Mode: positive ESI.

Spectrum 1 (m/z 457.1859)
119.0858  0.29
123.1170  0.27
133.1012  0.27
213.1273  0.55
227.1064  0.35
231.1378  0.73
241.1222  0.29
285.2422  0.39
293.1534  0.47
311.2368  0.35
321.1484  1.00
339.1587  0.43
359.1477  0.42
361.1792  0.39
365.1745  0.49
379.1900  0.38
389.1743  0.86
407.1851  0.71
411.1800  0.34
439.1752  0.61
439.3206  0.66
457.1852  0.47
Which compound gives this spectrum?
Ion formula C25H29O8+; adduct and structure open. Confidence 0.98. Retention 41.0 min.
Peaks:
  m/z 119.0858 C9H11+
  m/z 123.1170 C9H15+
  m/z 133.1012 C10H13+
  m/z 213.1273 C15H17O+
  m/z 227.1064 C15H15O2+
  m/z 231.1378 C15H19O2+
  m/z 241.1222 C16H17O2+
  m/z 293.1534 C20H21O2+
  m/z 321.1484 C21H21O3+
  m/z 365.1745 C23H25O4+ loss of C2H4O4
  m/z 379.1900 C24H27O4+ loss of CH2O4
  m/z 411.1800 C24H27O6+ loss of CH2O2
  m/z 439.1752 C25H27O7+ loss of H2O
  m/z 457.1852 C25H29O8+ precursor

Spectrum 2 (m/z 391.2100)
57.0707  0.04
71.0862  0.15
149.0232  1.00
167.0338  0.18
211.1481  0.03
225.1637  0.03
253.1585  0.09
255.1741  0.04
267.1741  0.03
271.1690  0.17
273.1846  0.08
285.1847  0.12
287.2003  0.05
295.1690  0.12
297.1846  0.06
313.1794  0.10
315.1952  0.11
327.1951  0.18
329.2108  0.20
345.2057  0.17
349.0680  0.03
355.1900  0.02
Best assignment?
C22H31O6+; most likely C22H30O6 as [M+H]+. No structure assigned. Confidence 0.97. Retention 41.0 min.
Peaks:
  m/z 57.0707 C4H9+
  m/z 71.0862 C5H11+
  m/z 149.0232 C8H5O3+
  m/z 167.0338 C8H7O4+
  m/z 253.1585 C18H21O+
  m/z 273.1846 C18H25O2+
  m/z 285.1847 C19H25O2+
  m/z 287.2003 C19H27O2+
  m/z 295.1690 C20H23O2+ loss of C2H8O4
  m/z 297.1846 C20H25O2+ loss of C2H6O4
  m/z 315.1952 C20H27O3+ loss of C2H4O3
  m/z 345.2057 C21H29O4+ loss of CH2O2

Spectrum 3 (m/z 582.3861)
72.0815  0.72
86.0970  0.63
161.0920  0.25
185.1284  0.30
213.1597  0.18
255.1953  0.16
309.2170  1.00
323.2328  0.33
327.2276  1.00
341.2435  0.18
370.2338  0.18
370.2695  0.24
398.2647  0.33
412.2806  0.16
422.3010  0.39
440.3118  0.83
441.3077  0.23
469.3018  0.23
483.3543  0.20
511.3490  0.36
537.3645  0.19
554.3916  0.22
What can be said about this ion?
C29H52N5O7+; most likely C29H51N5O7 as [M+H]+. No structure assigned. Likely class: Peptidomimetics. Confidence 1.00. Retention 41.1 min.
Peaks:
  m/z 72.0815 C4H10N+
  m/z 86.0970 C5H12N+
  m/z 161.0920 C6H13N2O3+
  m/z 185.1284 C9H17N2O2+
  m/z 213.1597 C11H21N2O2+
  m/z 255.1953 C15H27O3+
  m/z 341.2435 C18H33N2O4+
  m/z 370.2338 C18H32N3O5+
  m/z 398.2647 C20H36N3O5+
  m/z 412.2806 C21H38N3O5+
  m/z 422.3010 C23H40N3O4+
  m/z 440.3118 C23H42N3O5+
  m/z 441.3077 C22H41N4O5+
  m/z 469.3018 C23H41N4O6+
  m/z 483.3543 C25H47N4O5+ loss of C4H5NO2
  m/z 511.3490 C26H47N4O6+ loss of C3H5NO
  m/z 537.3645 C28H49N4O6+ loss of CH3NO
  m/z 554.3916 C28H52N5O6+ loss of CO

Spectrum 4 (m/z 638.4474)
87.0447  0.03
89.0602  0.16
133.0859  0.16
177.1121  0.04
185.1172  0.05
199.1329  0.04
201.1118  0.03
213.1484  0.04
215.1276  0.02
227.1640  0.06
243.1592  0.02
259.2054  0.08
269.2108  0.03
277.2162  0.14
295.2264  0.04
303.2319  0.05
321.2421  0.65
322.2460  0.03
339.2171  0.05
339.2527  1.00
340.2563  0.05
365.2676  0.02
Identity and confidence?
C32H64NO11+; most likely C32H60O11 as [M+NH4]+. No structure assigned. Confidence 0.92. Retention 41.1 min.
Peaks:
  m/z 89.0602 C4H9O2+
  m/z 133.0859 C6H13O3+
  m/z 177.1121 C8H17O4+
  m/z 185.1172 C10H17O3+
  m/z 227.1640 C13H23O3+
  m/z 259.2054 C18H27O+
  m/z 277.2162 C18H29O2+
  m/z 303.2319 C20H31O2+
  m/z 321.2421 C20H33O3+
  m/z 339.2171 C19H31O5+
  m/z 339.2527 C20H35O4+

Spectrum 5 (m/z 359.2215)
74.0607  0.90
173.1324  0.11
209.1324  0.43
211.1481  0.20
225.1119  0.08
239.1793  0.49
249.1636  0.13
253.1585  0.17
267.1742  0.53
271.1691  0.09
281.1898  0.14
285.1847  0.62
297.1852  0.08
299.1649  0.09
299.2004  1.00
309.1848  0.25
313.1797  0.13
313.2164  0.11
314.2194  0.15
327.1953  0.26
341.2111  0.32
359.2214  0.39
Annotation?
Ion formula C22H31O4+; adduct and structure open. Confidence 1.00. Retention 41.1 min.
Peaks:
  m/z 173.1324 C13H17+
  m/z 209.1324 C16H17+
  m/z 211.1481 C16H19+
  m/z 225.1119 C12H17O4+
  m/z 239.1793 C18H23+
  m/z 249.1636 C19H21+
  m/z 253.1585 C18H21O+
  m/z 267.1742 C19H23O+ loss of C3H8O3
  m/z 271.1691 C18H23O2+ loss of C4H8O2
  m/z 281.1898 C20H25O+ loss of C2H6O3
  m/z 285.1847 C19H25O2+ loss of C3H6O2
  m/z 297.1852 C20H25O2+ loss of C2H6O2
  m/z 299.1649 C19H23O3+ loss of C3H8O
  m/z 299.2004 C20H27O2+ loss of C2H4O2
  m/z 309.1848 C21H25O2+ loss of CH6O2
  m/z 313.1797 C20H25O3+ loss of C2H6O
  m/z 313.2164 C21H29O2+ loss of CH2O2
  m/z 327.1953 C21H27O3+ loss of CH4O
  m/z 341.2111 C22H29O3+ loss of H2O
  m/z 359.2214 C22H31O4+ precursor

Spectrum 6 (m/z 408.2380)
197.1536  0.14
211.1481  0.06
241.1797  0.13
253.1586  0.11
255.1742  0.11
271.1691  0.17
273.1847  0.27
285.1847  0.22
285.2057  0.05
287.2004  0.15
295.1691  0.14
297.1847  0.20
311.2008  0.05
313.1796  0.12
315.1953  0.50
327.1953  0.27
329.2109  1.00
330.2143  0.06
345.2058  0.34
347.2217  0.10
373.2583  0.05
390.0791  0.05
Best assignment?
C22H34NO6+; most likely C22H30O6 as [M+NH4]+. No structure assigned. Confidence 0.91. Retention 41.2 min.
Peaks:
  m/z 197.1536 C12H21O2+
  m/z 211.1481 C16H19+
  m/z 241.1797 C14H25O3+
  m/z 255.1742 C18H23O+
  m/z 271.1691 C18H23O2+
  m/z 273.1847 C18H25O2+
  m/z 285.1847 C19H25O2+
  m/z 285.2057 C16H29O4+
  m/z 287.2004 C19H27O2+
  m/z 295.1691 C20H23O2+
  m/z 297.1847 C20H25O2+
  m/z 311.2008 C21H27O2+ loss of CH7NO4
  m/z 313.1796 C20H25O3+ loss of C2H9NO3
  m/z 315.1953 C20H27O3+ loss of C2H7NO3
  m/z 327.1953 C21H27O3+ loss of CH7NO3
  m/z 329.2109 C21H29O3+ loss of CH5NO3
  m/z 345.2058 C21H29O4+ loss of CH5NO2
  m/z 347.2217 C21H31O4+ loss of CH3NO2

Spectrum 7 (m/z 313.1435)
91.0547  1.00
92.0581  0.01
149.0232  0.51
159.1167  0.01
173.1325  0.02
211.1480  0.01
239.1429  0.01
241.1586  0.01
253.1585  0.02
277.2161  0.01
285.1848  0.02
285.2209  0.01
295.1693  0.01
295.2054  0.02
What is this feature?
Ion formula C19H21O4+; adduct and structure open. Likely class: Benzene and substituted derivatives. Confidence 1.00. Retention 41.2 min.
Peaks:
  m/z 91.0547 C7H7+
  m/z 149.0232 C8H5O3+

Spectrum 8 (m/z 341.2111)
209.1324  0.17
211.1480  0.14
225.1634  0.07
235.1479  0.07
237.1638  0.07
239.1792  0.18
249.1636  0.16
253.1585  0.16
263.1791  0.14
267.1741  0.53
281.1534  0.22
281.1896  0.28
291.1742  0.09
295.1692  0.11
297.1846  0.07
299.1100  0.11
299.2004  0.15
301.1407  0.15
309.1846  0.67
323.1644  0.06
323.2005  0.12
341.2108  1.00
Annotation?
Ion formula C22H29O3+; adduct and structure open. Confidence 1.00. Retention 41.2 min.
Peaks:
  m/z 209.1324 C16H17+
  m/z 211.1480 C16H19+
  m/z 225.1634 C17H21+
  m/z 235.1479 C18H19+
  m/z 237.1638 C18H21+
  m/z 239.1792 C18H23+
  m/z 249.1636 C19H21+ loss of C3H8O3
  m/z 253.1585 C18H21O+ loss of C4H8O2
  m/z 267.1741 C19H23O+ loss of C3H6O2
  m/z 281.1534 C19H21O2+ loss of C3H8O
  m/z 291.1742 C21H23O+ loss of CH6O2
  m/z 295.1692 C20H23O2+ loss of C2H6O
  m/z 297.1846 C20H25O2+ loss of C2H4O
  m/z 299.2004 C20H27O2+ loss of C2H2O
  m/z 309.1846 C21H25O2+ loss of CH4O
  m/z 323.2005 C22H27O2+ loss of H2O
  m/z 341.2108 C22H29O3+ precursor

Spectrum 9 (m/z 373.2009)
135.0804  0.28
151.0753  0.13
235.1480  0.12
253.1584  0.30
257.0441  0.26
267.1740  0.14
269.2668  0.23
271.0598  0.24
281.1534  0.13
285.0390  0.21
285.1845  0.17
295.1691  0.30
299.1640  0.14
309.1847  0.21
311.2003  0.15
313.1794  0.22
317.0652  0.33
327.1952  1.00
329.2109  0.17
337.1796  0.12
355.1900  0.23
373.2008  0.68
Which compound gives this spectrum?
C22H29O5+; most likely C22H28O5 as [M+H]+. No structure assigned. Confidence 0.91. Retention 41.2 min.
Peaks:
  m/z 135.0804 C9H11O+
  m/z 151.0753 C9H11O2+
  m/z 235.1480 C18H19+
  m/z 253.1584 C18H21O+
  m/z 281.1534 C19H21O2+ loss of C3H8O3
  m/z 295.1691 C20H23O2+ loss of C2H6O3
  m/z 299.1640 C19H23O3+ loss of C3H6O2
  m/z 309.1847 C21H25O2+ loss of CH2O2 + H2O
  m/z 311.2003 C21H27O2+ loss of CH2O3
  m/z 327.1952 C21H27O3+ loss of CH2O2
  m/z 329.2109 C21H29O3+ loss of CO2
  m/z 337.1796 C22H25O3+ loss of 2 H2O
  m/z 373.2008 C22H29O5+ precursor

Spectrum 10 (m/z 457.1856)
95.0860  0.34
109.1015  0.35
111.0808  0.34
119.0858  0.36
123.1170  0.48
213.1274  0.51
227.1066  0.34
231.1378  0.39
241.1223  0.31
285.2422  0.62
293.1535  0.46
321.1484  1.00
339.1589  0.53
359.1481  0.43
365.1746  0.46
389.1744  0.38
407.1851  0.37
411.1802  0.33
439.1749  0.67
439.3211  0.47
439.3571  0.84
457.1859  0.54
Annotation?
Ion formula C25H29O8+; adduct and structure open. Confidence 0.98. Retention 41.3 min.
Peaks:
  m/z 95.0860 C7H11+
  m/z 109.1015 C8H13+
  m/z 111.0808 C7H11O+
  m/z 119.0858 C9H11+
  m/z 123.1170 C9H15+
  m/z 213.1274 C15H17O+
  m/z 227.1066 C15H15O2+
  m/z 231.1378 C15H19O2+
  m/z 241.1223 C16H17O2+
  m/z 293.1535 C20H21O2+
  m/z 321.1484 C21H21O3+
  m/z 339.1589 C21H23O4+
  m/z 365.1746 C23H25O4+ loss of C2H4O4
  m/z 411.1802 C24H27O6+ loss of CH2O2
  m/z 439.1749 C25H27O7+ loss of H2O
  m/z 457.1859 C25H29O8+ precursor
Candidates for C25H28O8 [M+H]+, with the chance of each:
  Dehydroaustinol, C=C1C2(C=CC(=O)OC2(C)C)CCC2(C)C13OC14C(=O)OC(C)(C(=C)C12C(=O)OC4C)C3O 7%
  Brasilianoid I, C=C1C2(C)OC(=O)C3(O)C(C)OC(=O)C13C1(C)CCC3(C=CC(=O)OC3(C)C)C(C)=C1C2=O 6%
  none of these 87%

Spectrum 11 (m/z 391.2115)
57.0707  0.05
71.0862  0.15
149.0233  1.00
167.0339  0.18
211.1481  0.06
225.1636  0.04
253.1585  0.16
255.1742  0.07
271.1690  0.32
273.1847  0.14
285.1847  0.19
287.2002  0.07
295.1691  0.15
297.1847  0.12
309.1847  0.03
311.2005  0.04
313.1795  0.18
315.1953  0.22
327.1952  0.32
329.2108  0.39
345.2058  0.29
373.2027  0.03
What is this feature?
C22H31O6+; most likely C22H30O6 as [M+H]+. No structure assigned. Confidence 0.97. Retention 41.3 min.
Peaks:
  m/z 57.0707 C4H9+
  m/z 71.0862 C5H11+
  m/z 149.0233 C8H5O3+
  m/z 167.0339 C8H7O4+
  m/z 211.1481 C16H19+
  m/z 225.1636 C17H21+
  m/z 253.1585 C18H21O+
  m/z 255.1742 C18H23O+
  m/z 271.1690 C18H23O2+
  m/z 273.1847 C18H25O2+
  m/z 285.1847 C19H25O2+
  m/z 295.1691 C20H23O2+ loss of C2H8O4
  m/z 297.1847 C20H25O2+ loss of C2H6O4
  m/z 313.1795 C20H25O3+ loss of C2H6O3
  m/z 315.1953 C20H27O3+ loss of C2H4O3
  m/z 327.1952 C21H27O3+ loss of CH2O2 + H2O
  m/z 329.2108 C21H29O3+ loss of CH2O3
  m/z 345.2058 C21H29O4+ loss of CH2O2

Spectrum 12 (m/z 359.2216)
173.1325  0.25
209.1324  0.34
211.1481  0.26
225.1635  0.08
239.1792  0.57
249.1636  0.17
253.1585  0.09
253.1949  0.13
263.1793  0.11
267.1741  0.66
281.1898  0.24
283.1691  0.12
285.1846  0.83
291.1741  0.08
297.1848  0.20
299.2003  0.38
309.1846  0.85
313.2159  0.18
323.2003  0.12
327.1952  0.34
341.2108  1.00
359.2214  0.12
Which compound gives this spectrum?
Ion formula C22H31O4+; adduct and structure open. Confidence 1.00. Retention 41.4 min.
Peaks:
  m/z 173.1325 C13H17+
  m/z 209.1324 C16H17+
  m/z 211.1481 C16H19+
  m/z 225.1635 C17H21+
  m/z 239.1792 C18H23+
  m/z 249.1636 C19H21+
  m/z 253.1585 C18H21O+
  m/z 253.1949 C19H25+
  m/z 263.1793 C20H23+ loss of C2H8O4
  m/z 267.1741 C19H23O+ loss of C3H8O3
  m/z 281.1898 C20H25O+ loss of C2H6O3
  m/z 283.1691 C19H23O2+ loss of C3H8O2
  m/z 285.1846 C19H25O2+ loss of C3H6O2
  m/z 291.1741 C21H23O+ loss of CH8O3
  m/z 297.1848 C20H25O2+ loss of C2H6O2
  m/z 299.2003 C20H27O2+ loss of C2H4O2
  m/z 309.1846 C21H25O2+ loss of CH6O2
  m/z 313.2159 C21H29O2+ loss of CH2O2
  m/z 323.2003 C22H27O2+ loss of 2 H2O
  m/z 327.1952 C21H27O3+ loss of CH4O
  m/z 341.2108 C22H29O3+ loss of H2O
  m/z 359.2214 C22H31O4+ precursor

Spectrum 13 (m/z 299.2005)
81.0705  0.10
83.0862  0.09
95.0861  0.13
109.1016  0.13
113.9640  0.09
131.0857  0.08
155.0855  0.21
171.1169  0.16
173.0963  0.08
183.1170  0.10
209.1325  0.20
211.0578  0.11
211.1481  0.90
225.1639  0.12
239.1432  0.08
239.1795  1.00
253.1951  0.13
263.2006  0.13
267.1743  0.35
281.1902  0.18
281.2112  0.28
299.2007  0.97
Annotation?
Ion formula C20H27O2+; adduct and structure open. Confidence 1.00. Retention 41.4 min.
Peaks:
  m/z 81.0705 C6H9+
  m/z 83.0862 C6H11+
  m/z 95.0861 C7H11+
  m/z 109.1016 C8H13+
  m/z 131.0857 C10H11+
  m/z 155.0855 C12H11+
  m/z 171.1169 C13H15+
  m/z 173.0963 C12H13O+
  m/z 183.1170 C14H15+
  m/z 209.1325 C16H17+ loss of C4H10O2
  m/z 211.1481 C16H19+ loss of C4H8O2
  m/z 225.1639 C17H21+ loss of C3H6O2
  m/z 239.1432 C17H19O+ loss of C3H8O
  m/z 239.1795 C18H23+ loss of C2H4O2
  m/z 253.1951 C19H25+ loss of CH2O2
  m/z 267.1743 C19H23O+ loss of CH4O
  m/z 281.1902 C20H25O+ loss of H2O
  m/z 299.2007 C20H27O2+ precursor

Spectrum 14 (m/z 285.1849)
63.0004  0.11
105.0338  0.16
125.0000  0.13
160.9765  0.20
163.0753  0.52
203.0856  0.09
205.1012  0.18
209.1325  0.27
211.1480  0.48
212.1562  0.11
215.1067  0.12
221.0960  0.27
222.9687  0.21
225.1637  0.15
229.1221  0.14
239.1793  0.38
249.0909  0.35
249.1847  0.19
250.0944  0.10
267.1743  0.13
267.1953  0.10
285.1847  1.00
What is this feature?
Ion formula C19H25O2+; adduct and structure open. Confidence 0.99. Retention 41.4 min.
Peaks:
  m/z 105.0338 C7H5O+
  m/z 163.0753 C10H11O2+
  m/z 205.1012 C16H13+ loss of C3H12O2
  m/z 209.1325 C16H17+ loss of C3H8O2
  m/z 211.1480 C16H19+ loss of C3H6O2
  m/z 212.1562 C16H20+•
  m/z 215.1067 C14H15O2+ loss of C5H10
  m/z 225.1637 C17H21+ loss of C2H4O2
  m/z 229.1221 C15H17O2+ loss of C4H8
  m/z 239.1793 C18H23+ loss of CH2O2
  m/z 267.1743 C19H23O+ loss of H2O
  m/z 285.1847 C19H25O2+ precursor

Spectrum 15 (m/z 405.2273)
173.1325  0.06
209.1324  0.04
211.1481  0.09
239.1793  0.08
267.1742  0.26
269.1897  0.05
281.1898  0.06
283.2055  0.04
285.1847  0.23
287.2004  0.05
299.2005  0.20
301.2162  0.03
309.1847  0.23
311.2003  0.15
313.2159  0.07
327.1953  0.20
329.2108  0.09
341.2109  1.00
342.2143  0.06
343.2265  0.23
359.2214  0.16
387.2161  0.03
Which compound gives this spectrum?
C23H33O6+; most likely C23H32O6 as [M+H]+. No structure assigned. Confidence 0.94. Retention 41.5 min.
Peaks:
  m/z 173.1325 C13H17+
  m/z 209.1324 C16H17+
  m/z 211.1481 C16H19+
  m/z 239.1793 C18H23+
  m/z 267.1742 C19H23O+
  m/z 281.1898 C20H25O+
  m/z 285.1847 C19H25O2+
  m/z 287.2004 C19H27O2+
  m/z 299.2005 C20H27O2+
  m/z 309.1847 C21H25O2+ loss of C2H8O4
  m/z 311.2003 C21H27O2+ loss of C2H6O4
  m/z 313.2159 C21H29O2+ loss of C2H4O4
  m/z 327.1953 C21H27O3+ loss of C2H6O3
  m/z 329.2108 C21H29O3+ loss of C2H4O3
  m/z 341.2109 C22H29O3+ loss of CH2O2 + H2O
  m/z 343.2265 C22H31O3+ loss of CH2O3
  m/z 359.2214 C22H31O4+ loss of CH2O2

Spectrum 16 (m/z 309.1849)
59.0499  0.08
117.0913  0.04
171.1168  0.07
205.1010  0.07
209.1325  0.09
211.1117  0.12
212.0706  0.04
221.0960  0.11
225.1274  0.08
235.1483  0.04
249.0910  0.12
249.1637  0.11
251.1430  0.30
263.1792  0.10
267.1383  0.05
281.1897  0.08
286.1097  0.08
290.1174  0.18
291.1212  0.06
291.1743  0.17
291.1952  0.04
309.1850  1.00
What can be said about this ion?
Ion formula C21H25O2+; adduct and structure open. Confidence 0.98. Retention 41.5 min.
Peaks:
  m/z 59.0499 C3H7O+
  m/z 117.0913 C6H13O2+
  m/z 171.1168 C13H15+
  m/z 205.1010 C16H13+
  m/z 209.1325 C16H17+
  m/z 211.1117 C15H15O+ loss of C6H10O
  m/z 221.0960 C16H13O+ loss of C5H12O
  m/z 225.1274 C16H17O+ loss of C5H8O
  m/z 235.1483 C18H19+ loss of C3H6O2
  m/z 249.1637 C19H21+ loss of C2H4O2
  m/z 251.1430 C18H19O+ loss of C3H6O
  m/z 263.1792 C20H23+ loss of CH2O2
  m/z 267.1383 C18H19O2+ loss of C3H6
  m/z 281.1897 C20H25O+ loss of CO
  m/z 291.1743 C21H23O+ loss of H2O
  m/z 309.1850 C21H25O2+ precursor
Candidates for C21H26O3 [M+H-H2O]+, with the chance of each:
  Neridienone A, CC(=O)C1=CCC2C3C=CC4=CC(=O)CCC4(C)C3CC(O)C12C 6%
  Cc1ccc2c3c1CC(=O)CCC(C)(O)C3(C)C(=O)C(C(C)C)=C2 3%
  CC12CCC(=O)C=C1C=CC1C2CCC23CCC(=O)OC2CCC13 3%
  none of these 88%

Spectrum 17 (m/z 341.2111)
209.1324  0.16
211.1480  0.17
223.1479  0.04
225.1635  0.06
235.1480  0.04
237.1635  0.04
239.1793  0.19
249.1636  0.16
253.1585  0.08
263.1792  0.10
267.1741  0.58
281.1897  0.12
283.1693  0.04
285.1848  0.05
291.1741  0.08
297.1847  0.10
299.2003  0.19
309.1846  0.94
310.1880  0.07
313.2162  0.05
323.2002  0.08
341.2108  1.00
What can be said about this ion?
Ion formula C22H29O3+; adduct and structure open. Confidence 1.00. Retention 41.5 min.
Peaks:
  m/z 209.1324 C16H17+
  m/z 211.1480 C16H19+
  m/z 223.1479 C17H19+
  m/z 225.1635 C17H21+
  m/z 235.1480 C18H19+
  m/z 237.1635 C18H21+
  m/z 239.1793 C18H23+
  m/z 249.1636 C19H21+ loss of C3H8O3
  m/z 253.1585 C18H21O+ loss of C4H8O2
  m/z 263.1792 C20H23+ loss of C2H6O3
  m/z 267.1741 C19H23O+ loss of C3H6O2
  m/z 281.1897 C20H25O+ loss of C2H4O2
  m/z 283.1693 C19H23O2+ loss of C3H6O
  m/z 285.1848 C19H25O2+ loss of C3H4O
  m/z 291.1741 C21H23O+ loss of CH6O2
  m/z 297.1847 C20H25O2+ loss of C2H4O
  m/z 299.2003 C20H27O2+ loss of C2H2O
  m/z 309.1846 C21H25O2+ loss of CH4O
  m/z 313.2162 C21H29O2+ loss of CO
  m/z 323.2002 C22H27O2+ loss of H2O
  m/z 341.2108 C22H29O3+ precursor

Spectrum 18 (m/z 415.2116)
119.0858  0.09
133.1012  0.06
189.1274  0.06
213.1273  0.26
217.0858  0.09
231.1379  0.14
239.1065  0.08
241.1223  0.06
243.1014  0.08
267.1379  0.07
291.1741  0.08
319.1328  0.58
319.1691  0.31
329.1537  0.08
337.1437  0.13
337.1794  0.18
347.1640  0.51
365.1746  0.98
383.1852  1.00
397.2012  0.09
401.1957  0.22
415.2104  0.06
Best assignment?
Ion formula C24H31O6+; adduct and structure open. Confidence 1.00. Retention 41.6 min.
Peaks:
  m/z 119.0858 C9H11+
  m/z 133.1012 C10H13+
  m/z 189.1274 C13H17O+
  m/z 213.1273 C15H17O+
  m/z 217.0858 C13H13O3+
  m/z 231.1379 C15H19O2+
  m/z 239.1065 C16H15O2+
  m/z 241.1223 C16H17O2+
  m/z 243.1014 C15H15O3+
  m/z 267.1379 C18H19O2+
  m/z 291.1741 C21H23O+
  m/z 319.1328 C21H19O3+ loss of C3H12O3
  m/z 319.1691 C22H23O2+ loss of C2H8O4
  m/z 329.1537 C23H21O2+ loss of CH10O4
  m/z 337.1437 C21H21O4+ loss of C3H10O2
  m/z 347.1640 C23H23O3+ loss of CH8O3
  m/z 365.1746 C23H25O4+ loss of CH6O2
  m/z 383.1852 C23H27O5+ loss of CH4O
  m/z 397.2012 C24H29O5+ loss of H2O
  m/z 401.1957 C23H29O6+ loss of CH2
  m/z 415.2104 C24H31O6+ precursor

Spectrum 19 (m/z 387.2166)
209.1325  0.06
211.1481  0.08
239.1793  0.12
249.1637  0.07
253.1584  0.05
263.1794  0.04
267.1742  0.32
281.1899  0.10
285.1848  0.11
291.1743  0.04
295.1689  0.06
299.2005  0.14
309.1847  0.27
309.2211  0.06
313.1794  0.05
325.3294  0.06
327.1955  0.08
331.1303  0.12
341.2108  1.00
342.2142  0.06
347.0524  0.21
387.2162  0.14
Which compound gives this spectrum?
Ion formula C23H31O5+; adduct and structure open. Confidence 1.00. Retention 41.6 min.
Peaks:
  m/z 209.1325 C16H17+
  m/z 211.1481 C16H19+
  m/z 239.1793 C18H23+
  m/z 249.1637 C19H21+
  m/z 253.1584 C18H21O+
  m/z 267.1742 C19H23O+
  m/z 281.1899 C20H25O+
  m/z 285.1848 C19H25O2+
  m/z 299.2005 C20H27O2+ loss of C3H4O3
  m/z 309.1847 C21H25O2+ loss of C2H6O3
  m/z 309.2211 C22H29O+ loss of CH2O4
  m/z 327.1955 C21H27O3+ loss of C2H4O2
  m/z 341.2108 C22H29O3+ loss of CH2O2
  m/z 387.2162 C23H31O5+ precursor

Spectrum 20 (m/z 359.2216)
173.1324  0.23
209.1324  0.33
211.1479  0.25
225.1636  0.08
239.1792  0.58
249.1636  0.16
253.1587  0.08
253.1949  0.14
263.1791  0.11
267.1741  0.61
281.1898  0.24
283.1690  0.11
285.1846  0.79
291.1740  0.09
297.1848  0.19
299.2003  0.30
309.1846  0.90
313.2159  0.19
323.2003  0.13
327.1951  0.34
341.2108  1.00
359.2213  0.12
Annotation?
Ion formula C22H31O4+; adduct and structure open. Confidence 1.00. Retention 41.7 min.
Peaks:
  m/z 173.1324 C13H17+
  m/z 209.1324 C16H17+
  m/z 211.1479 C16H19+
  m/z 225.1636 C17H21+
  m/z 239.1792 C18H23+
  m/z 249.1636 C19H21+
  m/z 253.1587 C18H21O+
  m/z 253.1949 C19H25+
  m/z 267.1741 C19H23O+ loss of C3H8O3
  m/z 281.1898 C20H25O+ loss of C2H6O3
  m/z 283.1690 C19H23O2+ loss of C3H8O2
  m/z 285.1846 C19H25O2+ loss of C3H6O2
  m/z 297.1848 C20H25O2+ loss of C2H6O2
  m/z 299.2003 C20H27O2+ loss of C2H4O2
  m/z 313.2159 C21H29O2+ loss of CH2O2
  m/z 323.2003 C22H27O2+ loss of 2 H2O
  m/z 341.2108 C22H29O3+ loss of H2O
  m/z 359.2213 C22H31O4+ precursor

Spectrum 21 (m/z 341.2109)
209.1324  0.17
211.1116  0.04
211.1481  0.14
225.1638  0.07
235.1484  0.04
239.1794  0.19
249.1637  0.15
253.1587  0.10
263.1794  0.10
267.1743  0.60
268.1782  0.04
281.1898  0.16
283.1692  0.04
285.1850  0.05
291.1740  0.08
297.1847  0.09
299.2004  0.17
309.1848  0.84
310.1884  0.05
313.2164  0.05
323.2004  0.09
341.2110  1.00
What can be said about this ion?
Ion formula C22H29O3+; adduct and structure open. Confidence 1.00. Retention 41.7 min.
Peaks:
  m/z 209.1324 C16H17+
  m/z 211.1116 C15H15O+
  m/z 211.1481 C16H19+
  m/z 225.1638 C17H21+
  m/z 235.1484 C18H19+
  m/z 239.1794 C18H23+
  m/z 249.1637 C19H21+ loss of C3H8O3
  m/z 253.1587 C18H21O+ loss of C4H8O2
  m/z 263.1794 C20H23+ loss of C2H6O3
  m/z 267.1743 C19H23O+ loss of C3H6O2
  m/z 281.1898 C20H25O+ loss of C2H4O2
  m/z 283.1692 C19H23O2+ loss of C3H6O
  m/z 285.1850 C19H25O2+ loss of C3H4O
  m/z 297.1847 C20H25O2+ loss of C2H4O
  m/z 299.2004 C20H27O2+ loss of C2H2O
  m/z 309.1848 C21H25O2+ loss of CH4O
  m/z 313.2164 C21H29O2+ loss of CO
  m/z 323.2004 C22H27O2+ loss of H2O
  m/z 341.2110 C22H29O3+ precursor

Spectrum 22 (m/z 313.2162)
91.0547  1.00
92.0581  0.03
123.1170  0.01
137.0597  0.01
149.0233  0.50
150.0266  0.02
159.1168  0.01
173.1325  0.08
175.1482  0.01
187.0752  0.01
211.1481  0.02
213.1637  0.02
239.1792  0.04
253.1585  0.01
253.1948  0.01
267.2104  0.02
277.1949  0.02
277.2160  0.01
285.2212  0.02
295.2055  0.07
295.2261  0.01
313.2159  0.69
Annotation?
Ion formula C21H29O2+; adduct and structure open. Confidence 0.95. Retention 41.7 min.
Peaks:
  m/z 91.0547 C7H7+
  m/z 173.1325 C13H17+
  m/z 295.2055 C21H27O+ loss of H2O
  m/z 313.2159 C21H29O2+ precursor

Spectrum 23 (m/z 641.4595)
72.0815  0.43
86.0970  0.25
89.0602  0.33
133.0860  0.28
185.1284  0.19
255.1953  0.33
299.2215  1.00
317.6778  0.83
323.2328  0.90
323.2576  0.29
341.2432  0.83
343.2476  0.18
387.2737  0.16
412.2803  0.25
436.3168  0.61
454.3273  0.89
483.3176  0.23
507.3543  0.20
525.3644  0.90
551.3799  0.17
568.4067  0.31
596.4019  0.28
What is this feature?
C32H61N6O7+; most likely C32H57N5O7 as [M+NH4]+. No structure assigned. Likely class: Peptidomimetics. Confidence 0.98. Retention 41.8 min.
Peaks:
  m/z 72.0815 C4H10N+
  m/z 86.0970 C5H12N+
  m/z 185.1284 C9H17N2O2+
  m/z 255.1953 C15H27O3+
  m/z 323.2576 C18H33N3O2+•
  m/z 483.3176 C24H43N4O6+
  m/z 507.3543 C27H47N4O5+
  m/z 525.3644 C27H49N4O6+
  m/z 551.3799 C29H51N4O6+ loss of C3H10N2O
  m/z 568.4067 C29H54N5O6+ loss of C3H7NO
  m/z 596.4019 C30H54N5O7+ loss of C2H7N

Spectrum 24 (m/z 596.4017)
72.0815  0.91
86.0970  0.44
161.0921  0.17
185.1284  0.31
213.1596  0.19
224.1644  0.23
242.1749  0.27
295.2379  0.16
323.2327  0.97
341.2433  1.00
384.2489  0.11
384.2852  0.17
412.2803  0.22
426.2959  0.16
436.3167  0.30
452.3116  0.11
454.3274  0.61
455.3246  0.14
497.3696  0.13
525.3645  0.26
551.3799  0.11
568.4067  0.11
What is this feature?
C30H54N5O7+; most likely C30H53N5O7 as [M+H]+. No structure assigned. Likely class: Peptidomimetics. Confidence 1.00. Retention 41.8 min.
Peaks:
  m/z 72.0815 C4H10N+
  m/z 86.0970 C5H12N+
  m/z 161.0921 C6H13N2O3+
  m/z 185.1284 C9H17N2O2+
  m/z 213.1596 C11H21N2O2+
  m/z 224.1644 C13H22NO2+
  m/z 242.1749 C13H24NO3+
  m/z 412.2803 C21H38N3O5+
  m/z 426.2959 C22H40N3O5+
  m/z 436.3167 C24H42N3O4+
  m/z 452.3116 C24H42N3O5+
  m/z 454.3274 C24H44N3O5+
  m/z 455.3246 C23H43N4O5+
  m/z 497.3696 C26H49N4O5+ loss of C4H5NO2
  m/z 525.3645 C27H49N4O6+ loss of C3H5NO
  m/z 551.3799 C29H51N4O6+ loss of CH3NO
  m/z 568.4067 C29H54N5O6+ loss of CO

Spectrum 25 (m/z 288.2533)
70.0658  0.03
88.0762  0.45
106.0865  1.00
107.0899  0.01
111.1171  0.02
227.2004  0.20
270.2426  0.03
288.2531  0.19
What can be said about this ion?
Neutral formula C16H33NO3 ([M+H]+); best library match Lauryl diethanolamide, SMILES CCCCCCCCCCCC(=O)N(CCO)CCO. The spectrum does not place double bonds or branches. Belongs to Fatty Acyls. Retention 41.9 min.
Peaks:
  m/z 70.0658 C4H8N+
  m/z 88.0762 C4H10NO+
  m/z 106.0865 C4H12NO2+
  m/z 227.2004 C14H27O2+ loss of C2H7NO
  m/z 270.2426 C16H32NO2+ loss of H2O
  m/z 288.2531 C16H34NO3+ precursor

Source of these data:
Sample origin: Aspergillus nidulans
Mass spectrometer: Q Exactive
Preparation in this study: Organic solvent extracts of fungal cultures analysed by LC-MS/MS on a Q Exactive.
Study design: Aspergillus nidulans wild type is compared with a strain in which the histone deacetylase RpdA is knocked down, to see how HDAC loss changes the secondary metabolome. Three biological replicates of each strain were extracted with organic solvent.
Genotype: wild type
Strain: FGSC A4
Extract: organic solvent extract
Dataset: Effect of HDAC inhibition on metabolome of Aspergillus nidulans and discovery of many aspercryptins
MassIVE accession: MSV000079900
